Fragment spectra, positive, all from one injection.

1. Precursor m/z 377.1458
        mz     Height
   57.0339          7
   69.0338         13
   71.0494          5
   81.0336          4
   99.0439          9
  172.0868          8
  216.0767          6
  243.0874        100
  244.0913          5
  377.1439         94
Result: C17H20N4O6, seen as [M+H]+. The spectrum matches Riboflavin, Cc1cc2nc3c(O)nc(=O)nc-3n(CC(O)C(O)C(O)CO)c2cc1C (MSI level 2). Regioisomers cannot be ruled out by MS2. (Organoheterocyclic compounds > Pteridines and derivatives). RT = 2.5 min.
Annotated peaks: 57.0339 = C3H5O+; 69.0338 = C4H5O+; 71.0494 = C4H7O+; 81.0336 = C5H5O+; 99.0439 = C5H7O2+; 172.0868 = C10H10N3+; 216.0767 = C11H10N3O2+; 243.0874 = C12H11N4O2+; 377.1439 = C17H21N4O6+ (precursor)

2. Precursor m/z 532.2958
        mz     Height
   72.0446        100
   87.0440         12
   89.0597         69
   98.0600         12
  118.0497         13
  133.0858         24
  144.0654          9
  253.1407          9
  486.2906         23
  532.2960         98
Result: The ion is C22H46NO13+. Another ion of the same compound would help confirm this. (p = 0.94). RT = 2.3 min.
Annotated peaks: 72.0446 = C3H6NO+; 87.0440 = C4H7O2+; 89.0597 = C4H9O2+; 98.0600 = C5H8NO+; 118.0497 = C4H8NO3+; 144.0654 = C6H10NO3+; 486.2906 = C21H44NO11+; 532.2960 = C22H46NO13+ (precursor)

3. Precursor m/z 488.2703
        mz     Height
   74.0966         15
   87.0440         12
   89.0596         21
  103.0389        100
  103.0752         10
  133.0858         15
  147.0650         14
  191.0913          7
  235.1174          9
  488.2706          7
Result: C20H42NO12+; most likely C20H38O12 as [M+NH4]+. No structure assigned. Class: Carboxylic acids and derivatives. (p = 0.92). RT = 2.6 min.
Annotated peaks: 87.0440 = C4H7O2+; 89.0596 = C4H9O2+; 103.0389 = C4H7O3+; 103.0752 = C5H11O2+; 147.0650 = C6H11O4+; 191.0913 = C8H15O5+; 235.1174 = C10H19O6+; 488.2706 = C20H42NO12+ (precursor)
Candidates for C20H38O12 [M+NH4]+, with the chance of each: COC(=O)CCOCCOCCOCCOCCOCCOCCOCCOCC(=O)O 24%; CC(=O)OCCOCCOCCOCCOCCOCCOCCOCCOCC(=O)O 17%; O=CCOCCOCCOCCOCCOCCOCCOCCOCCOCC(=O)O (in silico) 3%; other 56%

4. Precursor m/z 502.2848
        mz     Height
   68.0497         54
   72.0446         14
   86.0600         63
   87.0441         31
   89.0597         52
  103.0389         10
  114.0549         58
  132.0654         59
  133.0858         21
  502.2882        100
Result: Ion formula probably C21H44NO12+. (p = 0.70). RT = 2.2 min.
Annotated peaks: 68.0497 = C4H6N+; 72.0446 = C3H6NO+; 86.0600 = C4H8NO+; 87.0441 = C4H7O2+; 89.0597 = C4H9O2+; 103.0389 = C4H7O3+; 114.0549 = C5H8NO2+; 132.0654 = C5H10NO3+; 502.2882 = C21H44NO12+ (precursor)

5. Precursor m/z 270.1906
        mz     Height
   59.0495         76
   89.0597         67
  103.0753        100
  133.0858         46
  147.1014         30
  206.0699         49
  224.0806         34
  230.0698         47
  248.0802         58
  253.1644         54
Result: The ion is C11H28NO6+. Another ion of the same compound would help confirm this. (p = 0.94). RT = 2.0 min.
Annotated peaks: 59.0495 = C3H7O+; 89.0597 = C4H9O2+; 103.0753 = C5H11O2+; 147.1014 = C7H15O3+; 253.1644 = C11H25O6+

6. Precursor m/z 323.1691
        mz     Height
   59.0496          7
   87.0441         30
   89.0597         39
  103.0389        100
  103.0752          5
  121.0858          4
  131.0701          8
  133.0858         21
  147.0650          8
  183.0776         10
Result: The ion is C14H27O8+. (p = 1.00). RT = 2.2 min.
Annotated peaks: 59.0496 = C3H7O+; 87.0441 = C4H7O2+; 89.0597 = C4H9O2+; 103.0389 = C4H7O3+; 103.0752 = C5H11O2+; 121.0858 = C5H13O3+; 131.0701 = C6H11O3+; 147.0650 = C6H11O4+
Candidates for C14H26O8 [M+H]+, with the chance of each: 1,4,7,10,13,16,19-heptaoxacyclohenicosan-2-one, O=C1COCCOCCOCCOCCOCCOCCO1 43%; other 57%

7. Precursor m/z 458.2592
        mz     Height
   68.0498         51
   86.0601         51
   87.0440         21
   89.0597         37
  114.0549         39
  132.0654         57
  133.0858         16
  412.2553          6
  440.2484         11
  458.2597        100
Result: Ion formula probably C19H40NO11+. Class: Carboxylic acids and derivatives. (p = 0.79). RT = 1.9 min.
Annotated peaks: 68.0498 = C4H6N+; 86.0601 = C4H8NO+; 87.0440 = C4H7O2+; 89.0597 = C4H9O2+; 114.0549 = C5H8NO2+; 132.0654 = C5H10NO3+; 412.2553 = C18H38NO9+; 440.2484 = C19H38NO10+; 458.2597 = C19H40NO11+ (precursor)

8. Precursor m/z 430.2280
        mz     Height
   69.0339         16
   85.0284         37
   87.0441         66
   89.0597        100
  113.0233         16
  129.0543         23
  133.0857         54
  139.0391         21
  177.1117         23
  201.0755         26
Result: C17H36NO11+; most likely C17H32O11 as [M+NH4]+. No structure assigned. (p = 0.95). RT = 1.9 min.
Annotated peaks: 69.0339 = C4H5O+; 85.0284 = C4H5O2+; 87.0441 = C4H7O2+; 89.0597 = C4H9O2+; 113.0233 = C5H5O3+; 129.0543 = C6H9O3+; 139.0391 = C7H7O3+; 177.1117 = C8H17O4+; 201.0755 = C9H13O5+

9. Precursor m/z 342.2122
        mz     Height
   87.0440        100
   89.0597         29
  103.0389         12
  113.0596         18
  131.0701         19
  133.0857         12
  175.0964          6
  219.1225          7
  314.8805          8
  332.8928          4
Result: C14H32NO8+; most likely C14H28O8 as [M+NH4]+. No structure assigned. (p = 0.96). RT = 1.9 min.
Annotated peaks: 87.0440 = C4H7O2+; 89.0597 = C4H9O2+; 103.0389 = C4H7O3+; 113.0596 = C6H9O2+; 131.0701 = C6H11O3+; 175.0964 = C8H15O4+
Candidates for C14H28O8 [M+NH4]+, with the chance of each: formylmethyl hexaethylene glycol, O=CCOCCOCCOCCOCCOCCOCCO 19%; O=C(O)CCCOCCOCCOCCOCCOCCO (in silico) 4%; 1,4,7,10,13,16-hexaoxacycloicosane-18,19-diol, OC1COCCOCCOCCOCCOCCOCC1O 4%; other 73%

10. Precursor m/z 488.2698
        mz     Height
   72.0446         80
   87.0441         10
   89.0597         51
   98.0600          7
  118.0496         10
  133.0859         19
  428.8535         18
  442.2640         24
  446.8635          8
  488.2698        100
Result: Best formula C20H41NO12 as [M+H]+; not identified further. RT = 2.0 min.
Annotated peaks: 72.0446 = C3H6NO+; 87.0441 = C4H7O2+; 89.0597 = C4H9O2+; 98.0600 = C5H8NO+; 118.0496 = C4H8NO3+; 442.2640 = C19H40NO10+; 488.2698 = C20H42NO12+ (precursor)

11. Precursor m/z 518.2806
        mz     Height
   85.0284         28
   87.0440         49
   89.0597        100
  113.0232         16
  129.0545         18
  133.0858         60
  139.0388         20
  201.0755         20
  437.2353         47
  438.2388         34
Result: C21H44NO13+; most likely C21H40O13 as [M+NH4]+. No structure assigned. (p = 0.96). RT = 2.4 min.
Annotated peaks: 85.0284 = C4H5O2+; 87.0440 = C4H7O2+; 89.0597 = C4H9O2+; 113.0232 = C5H5O3+; 129.0545 = C6H9O3+; 139.0388 = C7H7O3+; 201.0755 = C9H13O5+

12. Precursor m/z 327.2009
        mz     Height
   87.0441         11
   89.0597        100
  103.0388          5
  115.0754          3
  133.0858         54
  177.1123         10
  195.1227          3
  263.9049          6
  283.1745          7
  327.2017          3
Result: The ion is C14H31O8+. Class: Organooxygen compounds. (p = 1.00). RT = 2.0 min.
Annotated peaks: 87.0441 = C4H7O2+; 89.0597 = C4H9O2+; 103.0388 = C4H7O3+; 177.1123 = C8H17O4+; 283.1745 = C12H27O7+; 327.2017 = C14H31O8+ (precursor)

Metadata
Organism: Homo sapiens
Instrument: Q Exactive
Study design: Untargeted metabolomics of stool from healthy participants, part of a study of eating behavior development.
Method: C18 RP-UHPLC, Q Exactive, positive mode
Material: stool
Clinical group: healthy
Extract: ethanol-water (9:1)
Project: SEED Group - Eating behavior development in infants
